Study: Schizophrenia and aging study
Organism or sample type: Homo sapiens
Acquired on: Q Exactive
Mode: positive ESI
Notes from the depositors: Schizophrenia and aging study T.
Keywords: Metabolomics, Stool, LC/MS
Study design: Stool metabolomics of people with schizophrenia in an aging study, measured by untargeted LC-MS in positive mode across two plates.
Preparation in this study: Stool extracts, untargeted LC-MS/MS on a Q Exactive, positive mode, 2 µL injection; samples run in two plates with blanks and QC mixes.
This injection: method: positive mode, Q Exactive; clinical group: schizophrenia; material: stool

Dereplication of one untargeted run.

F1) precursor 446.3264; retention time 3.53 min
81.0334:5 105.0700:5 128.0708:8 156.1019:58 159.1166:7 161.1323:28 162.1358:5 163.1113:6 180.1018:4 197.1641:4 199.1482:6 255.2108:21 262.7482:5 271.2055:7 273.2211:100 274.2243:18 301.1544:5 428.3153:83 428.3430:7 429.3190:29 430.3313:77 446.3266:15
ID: The ion is C27H44NO4+. Likely class: Steroids and steroid derivatives.
Fragment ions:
- 446.3266 = precursor
- 428.3153 = C27H42NO3+ (loss of H2O)
- 273.2211 = C19H29O+
- 271.2055 = C19H27O+
- 255.2108 = C19H27+
- 199.1482 = C15H19+
- 180.1018 = C10H14NO2+
- 163.1113 = C11H15O+
- 161.1323 = C12H17+
- 159.1166 = C12H15+
- 156.1019 = C8H14NO2+
- 128.0708 = C6H10NO2+
- 105.0700 = C8H9+
- 81.0334 = C5H5O+

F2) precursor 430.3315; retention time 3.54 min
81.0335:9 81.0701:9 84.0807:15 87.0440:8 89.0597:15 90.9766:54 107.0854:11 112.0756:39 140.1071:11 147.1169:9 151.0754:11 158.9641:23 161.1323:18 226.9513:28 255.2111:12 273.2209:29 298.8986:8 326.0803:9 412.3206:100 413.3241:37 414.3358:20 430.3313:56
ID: The ion is C27H44NO3+. Possibly formed in the source.
Fragment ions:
- 430.3313 = precursor
- 412.3206 = C27H42NO2+ (loss of H2O)
- 273.2209 = C19H29O+
- 255.2111 = C19H27+
- 161.1323 = C12H17+
- 151.0754 = C9H11O2+
- 147.1169 = C11H15+
- 140.1071 = C8H14NO+
- 112.0756 = C6H10NO+
- 107.0854 = C8H11+
- 87.0440 = C4H7O2+
- 84.0807 = C5H10N+
- 81.0701 = C6H9+
- 81.0335 = C5H5O+

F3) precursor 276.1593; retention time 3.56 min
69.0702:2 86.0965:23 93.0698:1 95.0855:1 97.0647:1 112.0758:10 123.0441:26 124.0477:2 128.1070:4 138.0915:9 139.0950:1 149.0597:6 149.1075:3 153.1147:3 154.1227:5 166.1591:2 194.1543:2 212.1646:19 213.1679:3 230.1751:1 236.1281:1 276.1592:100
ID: Likely formula C16H21NO3 ([M+H]+, ion C16H22NO3+).
Chance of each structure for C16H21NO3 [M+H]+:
- O=C(C=CCCc1ccc(O)c(O)c1)N1CCCCC1 (in silico), p=0.21
- not listed, p=0.79
Fragment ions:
- 276.1592 = precursor
- 236.1281 = C13H18NO3+ (loss of C3H4)
- 194.1543 = C12H20NO+ (loss of C4H2O2)
- 154.1227 = C9H16NO+
- 149.0597 = C9H9O2+
- 138.0915 = C8H12NO+
- 128.1070 = C7H14NO+
- 123.0441 = C7H7O2+
- 112.0758 = C6H10NO+
- 97.0647 = C6H9O+
- 95.0855 = C7H11+
- 93.0698 = C7H9+
- 86.0965 = C5H12N+
- 69.0702 = C5H9+

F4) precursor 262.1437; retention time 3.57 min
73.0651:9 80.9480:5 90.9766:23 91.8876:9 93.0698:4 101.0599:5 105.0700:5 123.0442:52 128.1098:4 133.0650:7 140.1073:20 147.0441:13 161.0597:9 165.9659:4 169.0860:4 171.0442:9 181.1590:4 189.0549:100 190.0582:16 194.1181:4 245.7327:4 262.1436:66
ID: Likely formula C15H19NO3 ([M+H]+, ion C15H20NO3+). Likely class: Phenols.
Chance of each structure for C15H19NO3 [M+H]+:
- CC(C)CNC(=O)C=CC=Cc1ccc(O)c(O)c1 (in silico), p=0.20
- not listed, p=0.80
Fragment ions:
- 262.1436 = precursor
- 194.1181 = C11H16NO2+ (loss of C4H4O)
- 189.0549 = C11H9O3+ (loss of C4H11N)
- 169.0860 = C9H13O3+ (loss of C6H7N)
- 161.0597 = C10H9O2+
- 147.0441 = C9H7O2+
- 140.1073 = C8H14NO+
- 133.0650 = C9H9O+
- 123.0442 = C7H7O2+
- 105.0700 = C8H9+
- 101.0599 = C5H9O2+
- 93.0698 = C7H9+
- 73.0651 = C4H9O+

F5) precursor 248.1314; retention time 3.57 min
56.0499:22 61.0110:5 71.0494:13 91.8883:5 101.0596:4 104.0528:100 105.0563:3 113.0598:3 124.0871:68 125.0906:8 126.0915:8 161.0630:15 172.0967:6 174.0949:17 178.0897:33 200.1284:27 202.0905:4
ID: Likely formula C11H21NO3S ([M+H]+, ion C11H22NO3S+). Likely class: Carboxylic acids and derivatives.
Chance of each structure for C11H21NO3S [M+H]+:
- CCCC(=O)NC(CCSC)C(=O)OCC (in silico), p=0.24
- not listed, p=0.76
Fragment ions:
- 202.0905 = C9H16NO2S+ (loss of C2H6O)
- 200.1284 = C10H18NO3+ (loss of CH4S)
- 178.0897 = C7H16NO2S+ (loss of C4H6O)
- 174.0949 = C8H16NOS+ (loss of C3H6O2)
- 172.0967 = C8H14NO3+ (loss of C3H8S)
- 161.0630 = C7H13O2S+ (loss of C4H9NO)
- 104.0528 = C4H10NS+
- 101.0596 = C5H9O2+
- 71.0494 = C4H7O+
- 61.0110 = C2H5S+
- 56.0499 = C3H6N+

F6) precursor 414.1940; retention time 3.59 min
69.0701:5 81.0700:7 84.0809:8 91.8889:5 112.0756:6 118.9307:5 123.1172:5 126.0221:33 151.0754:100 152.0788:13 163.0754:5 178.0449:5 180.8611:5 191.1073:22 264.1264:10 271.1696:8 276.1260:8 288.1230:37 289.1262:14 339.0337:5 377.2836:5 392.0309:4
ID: Likely formula C20H31NO6S ([M+H]+, ion C20H32NO6S+). Likely class: Benzopyrans.
Chance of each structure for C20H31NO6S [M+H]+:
- Cc1c(O)cc2c(c1C)OC(C)(CCCC(C)C(=O)NCCS(=O)(=O)O)CC2 (in silico), p=0.23
- not listed, p=0.77
Fragment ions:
- 276.1260 = C12H22NO4S+
- 271.1696 = C18H23O2+
- 264.1264 = C11H22NO4S+
- 191.1073 = C12H15O2+
- 163.0754 = C10H11O2+
- 151.0754 = C9H11O2+
- 126.0221 = C2H8NO3S+
- 123.1172 = C9H15+
- 112.0756 = C6H10NO+
- 84.0809 = C5H10N+
- 81.0700 = C6H9+
- 69.0701 = C5H9+

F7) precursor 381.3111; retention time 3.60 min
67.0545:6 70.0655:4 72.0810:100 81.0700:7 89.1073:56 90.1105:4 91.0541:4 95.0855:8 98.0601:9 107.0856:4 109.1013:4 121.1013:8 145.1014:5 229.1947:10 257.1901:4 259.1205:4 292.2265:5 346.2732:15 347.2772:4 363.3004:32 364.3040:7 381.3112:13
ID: Likely formula C22H40N2O3 ([M+H]+, ion C22H41N2O3+).
Chance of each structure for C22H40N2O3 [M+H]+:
- CCCCCC(O)C=CC1CCC(=O)C1CCCCC(=O)NCCCCN (in silico), p=0.11
- not listed, p=0.89
Fragment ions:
- 381.3112 = precursor
- 363.3004 = C22H39N2O2+ (loss of H2O)
- 346.2732 = C22H36NO2+ (loss of H2O + NH3)
- 292.2265 = C18H30NO2+ (loss of C4H11NO)
- 145.1014 = C11H13+
- 121.1013 = C9H13+
- 109.1013 = C8H13+
- 98.0601 = C5H8NO+
- 95.0855 = C7H11+
- 91.0541 = C7H7+
- 89.1073 = C4H13N2+
- 81.0700 = C6H9+
- 72.0810 = C4H10N+
- 67.0545 = C5H7+

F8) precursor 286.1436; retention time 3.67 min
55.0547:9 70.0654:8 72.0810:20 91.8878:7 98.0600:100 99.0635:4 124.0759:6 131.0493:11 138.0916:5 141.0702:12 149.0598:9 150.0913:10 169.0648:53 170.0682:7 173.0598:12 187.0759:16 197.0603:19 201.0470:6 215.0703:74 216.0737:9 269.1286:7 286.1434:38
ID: Likely formula C17H19NO3 ([M+H]+, ion C17H20NO3+).
Chance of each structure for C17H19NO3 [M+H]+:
- O=C(C=CC=CC=Cc1ccc(O)c(O)c1)N1CCCC1 (in silico), p=0.17
- not listed, p=0.83
Fragment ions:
- 286.1434 = precursor
- 215.0703 = C13H11O3+ (loss of C4H9N)
- 197.0603 = C13H9O2+ (loss of C4H11NO)
- 187.0759 = C12H11O2+ (loss of C5H9NO)
- 173.0598 = C11H9O2+
- 169.0648 = C12H9O+
- 150.0913 = C9H12NO+
- 149.0598 = C9H9O2+
- 141.0702 = C11H9+
- 138.0916 = C8H12NO+
- 131.0493 = C9H7O+
- 124.0759 = C7H10NO+
- 98.0600 = C5H8NO+
- 72.0810 = C4H10N+
- 70.0654 = C4H8N+
- 55.0547 = C4H7+

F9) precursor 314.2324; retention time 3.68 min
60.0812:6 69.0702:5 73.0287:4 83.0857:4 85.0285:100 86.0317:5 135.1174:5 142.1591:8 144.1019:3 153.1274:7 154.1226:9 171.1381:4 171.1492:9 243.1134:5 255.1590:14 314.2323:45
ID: [M+H]+ of CAR 10:1, C17H31NO4 (rule-based lipid annotation). The chain is known only by its carbons and double bonds.
Fragment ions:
- 314.2323 = precursor
- 255.1590 = C14H23O4+ (loss of C3H9N)
- 154.1226 = C9H16NO+
- 153.1274 = C10H17O+
- 142.1591 = C9H20N+
- 135.1174 = C10H15+
- 85.0285 = C4H5O2+
- 73.0287 = C3H5O2+
- 69.0702 = C5H9+
- 60.0812 = C3H10N+

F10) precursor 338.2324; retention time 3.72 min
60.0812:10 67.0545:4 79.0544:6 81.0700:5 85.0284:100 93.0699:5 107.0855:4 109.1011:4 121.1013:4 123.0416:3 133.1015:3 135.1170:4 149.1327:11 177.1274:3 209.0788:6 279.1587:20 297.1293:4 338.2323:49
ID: Lipid: CAR 12:3 (C19H31NO4, [M+H]+). The chain is known only by its carbons and double bonds.
Fragment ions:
- 338.2323 = precursor
- 279.1587 = C16H23O4+ (loss of C3H9N)
- 149.1327 = C11H17+
- 135.1170 = C10H15+
- 109.1011 = C8H13+
- 107.0855 = C8H11+
- 93.0699 = C7H9+
- 85.0284 = C4H5O2+
- 81.0700 = C6H9+
- 79.0544 = C6H7+
- 60.0812 = C3H10N+

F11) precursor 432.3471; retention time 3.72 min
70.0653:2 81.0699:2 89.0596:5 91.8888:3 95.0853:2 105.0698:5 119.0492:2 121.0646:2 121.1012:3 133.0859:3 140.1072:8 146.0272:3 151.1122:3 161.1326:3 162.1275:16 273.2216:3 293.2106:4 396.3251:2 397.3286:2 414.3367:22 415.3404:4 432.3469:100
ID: Likely formula C27H45NO3 ([M+H]+, ion C27H46NO3+). Likely class: Steroids and steroid derivatives.
Fragment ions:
- 432.3469 = precursor
- 414.3367 = C27H44NO2+ (loss of H2O)
- 396.3251 = C27H42NO+ (loss of 2 H2O)
- 293.2106 = C18H29O3+
- 273.2216 = C19H29O+
- 162.1275 = C11H16N+
- 161.1326 = C12H17+
- 151.1122 = C10H15O+
- 140.1072 = C8H14NO+
- 121.1012 = C9H13+
- 121.0646 = C8H9O+
- 119.0492 = C8H7O+
- 105.0698 = C8H9+
- 95.0853 = C7H11+
- 81.0699 = C6H9+
- 70.0653 = C4H8N+

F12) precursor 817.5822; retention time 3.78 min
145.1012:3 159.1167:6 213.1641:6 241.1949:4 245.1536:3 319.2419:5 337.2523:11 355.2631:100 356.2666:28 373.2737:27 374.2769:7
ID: The ion is C48H81O10+. Likely class: Steroids and steroid derivatives.
Chance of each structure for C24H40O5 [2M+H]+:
- Muricholic acid, CC(CCC(=O)O)C1CCC2C3C(O)C(O)C4CC(O)CCC4(C)C3CCC12C, p=0.30
- not listed, p=0.70
Fragment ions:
- 373.2737 = C24H37O3+
- 355.2631 = C24H35O2+
- 337.2523 = C24H33O+
- 319.2419 = C24H31+
- 241.1949 = C18H25+
- 213.1641 = C16H21+
- 159.1167 = C12H15+

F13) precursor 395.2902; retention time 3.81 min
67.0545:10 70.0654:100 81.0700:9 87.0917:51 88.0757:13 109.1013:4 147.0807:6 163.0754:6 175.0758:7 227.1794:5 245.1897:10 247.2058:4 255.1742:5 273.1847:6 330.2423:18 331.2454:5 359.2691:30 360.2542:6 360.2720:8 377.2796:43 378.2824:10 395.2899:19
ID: Likely formula C22H38N2O4 ([M+H]+, ion C22H39N2O4+).
Fragment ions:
- 395.2899 = precursor
- 377.2796 = C22H37N2O3+ (loss of H2O)
- 360.2542 = C22H34NO3+ (loss of H2O + NH3)
- 359.2691 = C22H35N2O2+ (loss of 2 H2O)
- 330.2423 = C21H32NO2+ (loss of CH7NO2)
- 247.2058 = C17H27O+
- 245.1897 = C17H25O+
- 175.0758 = C11H11O2+
- 163.0754 = C10H11O2+
- 147.0807 = C10H11O+
- 109.1013 = C8H13+
- 88.0757 = C4H10NO+
- 87.0917 = C4H11N2+
- 81.0700 = C6H9+
- 70.0654 = C4H8N+
- 67.0545 = C5H7+

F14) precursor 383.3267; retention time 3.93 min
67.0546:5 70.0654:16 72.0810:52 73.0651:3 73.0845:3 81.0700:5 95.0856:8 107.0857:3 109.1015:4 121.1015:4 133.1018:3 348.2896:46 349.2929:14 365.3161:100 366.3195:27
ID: Likely formula C22H42N2O3 ([M+H]+, ion C22H43N2O3+).
Fragment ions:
- 365.3161 = C22H41N2O2+ (loss of H2O)
- 348.2896 = C22H38NO2+ (loss of H2O + NH3)
- 95.0856 = C7H11+
- 81.0700 = C6H9+
- 72.0810 = C4H10N+
- 70.0654 = C4H8N+
- 67.0546 = C5H7+

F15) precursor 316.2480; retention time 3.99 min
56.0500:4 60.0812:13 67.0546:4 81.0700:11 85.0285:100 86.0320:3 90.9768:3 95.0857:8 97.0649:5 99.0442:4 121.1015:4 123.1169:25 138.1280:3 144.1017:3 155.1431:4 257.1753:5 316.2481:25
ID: Lipid: CAR 10:0 (C17H33NO4, [M+H]+).
Fragment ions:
- 316.2481 = precursor
- 257.1753 = C14H25O4+ (loss of C3H9N)
- 155.1431 = C10H19O+
- 123.1169 = C9H15+
- 121.1015 = C9H13+
- 99.0442 = C5H7O2+
- 97.0649 = C6H9O+
- 95.0857 = C7H11+
- 85.0285 = C4H5O2+
- 81.0700 = C6H9+
- 67.0546 = C5H7+
- 60.0812 = C3H10N+

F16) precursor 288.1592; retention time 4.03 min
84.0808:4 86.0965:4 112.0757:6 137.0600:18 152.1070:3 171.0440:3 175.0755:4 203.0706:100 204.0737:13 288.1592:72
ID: The ion is C17H22NO3+. Likely class: Phenols.
Fragment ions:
- 288.1592 = precursor
- 203.0706 = C12H11O3+ (loss of C5H11N)
- 137.0600 = C8H9O2+
- 112.0757 = C6H10NO+

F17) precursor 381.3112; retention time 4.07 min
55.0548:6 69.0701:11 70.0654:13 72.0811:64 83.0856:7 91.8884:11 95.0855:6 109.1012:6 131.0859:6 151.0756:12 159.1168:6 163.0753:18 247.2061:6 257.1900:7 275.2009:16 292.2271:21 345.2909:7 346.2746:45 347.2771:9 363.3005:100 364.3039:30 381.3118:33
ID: Likely formula C22H40N2O3 ([M+H]+, ion C22H41N2O3+).
Fragment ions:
- 381.3118 = precursor
- 363.3005 = C22H39N2O2+ (loss of H2O)
- 346.2746 = C22H36NO2+ (loss of H2O + NH3)
- 345.2909 = C22H37N2O+ (loss of 2 H2O)
- 292.2271 = C18H30NO2+ (loss of C4H11NO)
- 247.2061 = C17H27O+
- 163.0753 = C10H11O2+
- 159.1168 = C12H15+
- 151.0756 = C9H11O2+
- 131.0859 = C10H11+
- 109.1012 = C8H13+
- 95.0855 = C7H11+
- 83.0856 = C6H11+
- 72.0811 = C4H10N+
- 70.0654 = C4H8N+
- 69.0701 = C5H9+
- 55.0548 = C4H7+

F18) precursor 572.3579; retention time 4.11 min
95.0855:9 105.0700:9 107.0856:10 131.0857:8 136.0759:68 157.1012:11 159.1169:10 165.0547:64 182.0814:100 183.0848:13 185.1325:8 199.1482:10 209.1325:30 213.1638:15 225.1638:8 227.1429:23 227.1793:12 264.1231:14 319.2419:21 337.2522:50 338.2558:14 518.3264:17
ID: Level 2: Tyr-CA | C33H49NO7 | [M+H]+ | CC(CCC(=O)NC(Cc1ccc(O)cc1)C(=O)O)C1CCC2C3C(O)CC4CC(O)CCC4(C)C3CC(O)C12C Isomers are not excluded.
Fragment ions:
- 518.3264 = C33H44NO4+ (loss of 3 H2O)
- 337.2522 = C24H33O+
- 319.2419 = C24H31+
- 264.1231 = C14H18NO4+ (*C(C)CCC(=O)NC(Cc1ccc(O)cc1)C(=O)O)
- 227.1793 = C17H23+
- 227.1429 = C16H19O+
- 225.1638 = C17H21+
- 213.1638 = C16H21+
- 209.1325 = C16H17+
- 199.1482 = C15H19+
- 185.1325 = C14H17+
- 182.0814 = C9H12NO3+ (*NC(Cc1ccc(O)cc1)C(=O)O)
- 165.0547 = C9H9O3+ (*C(Cc1ccc(O)cc1)C(=O)O)
- 159.1169 = C12H15+
- 157.1012 = C12H13+
- 136.0759 = C8H10NO+ tyrosine immonium
- 131.0857 = C10H11+
- 107.0856 = C8H11+
- 105.0700 = C8H9+
- 95.0855 = C7H11+

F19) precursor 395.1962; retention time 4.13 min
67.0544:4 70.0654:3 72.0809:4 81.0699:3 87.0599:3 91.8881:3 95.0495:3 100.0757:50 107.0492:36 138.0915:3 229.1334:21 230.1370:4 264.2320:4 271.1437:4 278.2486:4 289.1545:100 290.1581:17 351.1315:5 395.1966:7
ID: Likely formula C23H26N2O4 ([M+H]+, ion C23H27N2O4+).
Fragment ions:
- 395.1966 = precursor
- 289.1545 = C16H21N2O3+
- 229.1334 = C14H17N2O+
- 107.0492 = C7H7O+
- 100.0757 = C5H10NO+
- 72.0809 = C4H10N+

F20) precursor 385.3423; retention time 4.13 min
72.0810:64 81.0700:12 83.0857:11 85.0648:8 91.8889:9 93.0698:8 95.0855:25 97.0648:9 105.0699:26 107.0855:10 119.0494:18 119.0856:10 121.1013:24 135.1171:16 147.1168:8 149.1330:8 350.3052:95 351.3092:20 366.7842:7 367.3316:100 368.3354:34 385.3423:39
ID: Likely formula C22H44N2O3 ([M+H]+, ion C22H45N2O3+).
Fragment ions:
- 385.3423 = precursor
- 367.3316 = C22H43N2O2+ (loss of H2O)
- 350.3052 = C22H40NO2+ (loss of H2O + NH3)
- 149.1330 = C11H17+
- 147.1168 = C11H15+
- 135.1171 = C10H15+
- 121.1013 = C9H13+
- 119.0856 = C9H11+
- 119.0494 = C8H7O+
- 107.0855 = C8H11+
- 105.0699 = C8H9+
- 97.0648 = C6H9O+
- 95.0855 = C7H11+
- 93.0698 = C7H9+
- 85.0648 = C5H9O+
- 83.0857 = C6H11+
- 81.0700 = C6H9+
- 72.0810 = C4H10N+

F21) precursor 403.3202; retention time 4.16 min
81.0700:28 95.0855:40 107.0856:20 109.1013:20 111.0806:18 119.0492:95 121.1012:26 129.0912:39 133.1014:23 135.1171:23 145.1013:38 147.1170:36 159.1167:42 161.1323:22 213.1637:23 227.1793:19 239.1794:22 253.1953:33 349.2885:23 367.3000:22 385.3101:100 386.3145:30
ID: The ion is C26H43O3+. Likely class: Steroids and steroid derivatives.
Fragment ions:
- 385.3101 = C26H41O2+ (loss of H2O)
- 367.3000 = C26H39O+ (loss of 2 H2O)
- 349.2885 = C26H37+ (loss of 3 H2O)
- 227.1793 = C17H23+
- 213.1637 = C16H21+
- 161.1323 = C12H17+
- 159.1167 = C12H15+
- 147.1170 = C11H15+
- 145.1013 = C11H13+
- 135.1171 = C10H15+
- 133.1014 = C10H13+
- 129.0912 = C7H13O2+
- 121.1012 = C9H13+
- 119.0492 = C8H7O+
- 111.0806 = C7H11O+
- 109.1013 = C8H13+
- 107.0856 = C8H11+
- 95.0855 = C7H11+
- 81.0700 = C6H9+

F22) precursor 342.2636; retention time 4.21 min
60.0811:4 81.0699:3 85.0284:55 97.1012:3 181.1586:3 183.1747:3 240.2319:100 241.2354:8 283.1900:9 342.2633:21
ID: CAR 12:1, C19H35NO4, [M+H]+; acylcarnitine by its class-specific fragments. The chain is known only by its carbons and double bonds.
Fragment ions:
- 342.2633 = precursor
- 283.1900 = C16H27O4+ (loss of C3H9N)
- 240.2319 = C15H30NO+
- 85.0284 = C4H5O2+

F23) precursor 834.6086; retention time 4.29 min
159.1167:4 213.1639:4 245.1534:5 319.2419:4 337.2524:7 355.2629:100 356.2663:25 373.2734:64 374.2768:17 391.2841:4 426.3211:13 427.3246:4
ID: The ion is C48H84NO10+.
Fragment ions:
- 426.3211 = C24H44NO5+
- 373.2734 = C24H37O3+
- 355.2629 = C24H35O2+
- 337.2524 = C24H33O+
- 319.2419 = C24H31+
- 245.1534 = C16H21O2+
- 213.1639 = C16H21+

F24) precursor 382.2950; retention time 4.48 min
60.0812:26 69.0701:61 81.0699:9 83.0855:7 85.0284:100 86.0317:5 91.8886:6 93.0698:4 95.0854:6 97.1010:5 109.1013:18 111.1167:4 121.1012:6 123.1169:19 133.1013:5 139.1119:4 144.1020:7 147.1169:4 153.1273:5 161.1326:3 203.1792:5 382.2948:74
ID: The ion is C22H40NO4+.
Fragment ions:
- 382.2948 = precursor
- 203.1792 = C15H23+
- 153.1273 = C10H17O+
- 147.1169 = C11H15+
- 144.1020 = C7H14NO2+
- 133.1013 = C10H13+
- 123.1169 = C9H15+
- 121.1012 = C9H13+
- 111.1167 = C8H15+
- 109.1013 = C8H13+
- 97.1010 = C7H13+
- 95.0854 = C7H11+
- 85.0284 = C4H5O2+
- 83.0855 = C6H11+
- 81.0699 = C6H9+
- 69.0701 = C5H9+
- 60.0812 = C3H10N+

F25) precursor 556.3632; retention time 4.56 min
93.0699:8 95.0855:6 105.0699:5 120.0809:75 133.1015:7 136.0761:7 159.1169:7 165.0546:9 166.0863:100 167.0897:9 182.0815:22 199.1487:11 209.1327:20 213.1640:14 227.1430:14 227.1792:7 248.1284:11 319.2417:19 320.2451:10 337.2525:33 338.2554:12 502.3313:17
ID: Likely formula C33H49NO6 ([M+H]+, ion C33H50NO6+). Likely class: Steroids and steroid derivatives.
Chance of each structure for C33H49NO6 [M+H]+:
- Phe-CA, CC(CCC(=O)NC(Cc1ccccc1)C(=O)O)C1CCC2C3C(O)CC4CC(O)CCC4(C)C3CC(O)C12C, p=0.26
- Tyr-HDCA, CC(CCC(=O)NC(Cc1ccc(O)cc1)C(=O)O)C1CCC2C3CC(O)C4CC(O)CCC4(C)C3CCC12C (in silico), p=0.12
- not listed, p=0.62
Fragment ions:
- 502.3313 = C33H44NO3+ (loss of 3 H2O)
- 337.2525 = C24H33O+
- 319.2417 = C24H31+
- 248.1284 = C14H18NO3+
- 227.1792 = C17H23+
- 227.1430 = C16H19O+
- 213.1640 = C16H21+
- 209.1327 = C16H17+
- 199.1487 = C15H19+
- 182.0815 = C9H12NO3+
- 166.0863 = C9H12NO2+
- 165.0546 = C9H9O3+
- 159.1169 = C12H15+
- 136.0761 = C8H10NO+
- 133.1015 = C10H13+
- 120.0809 = C8H10N+
- 105.0699 = C8H9+
- 95.0855 = C7H11+
- 93.0699 = C7H9+
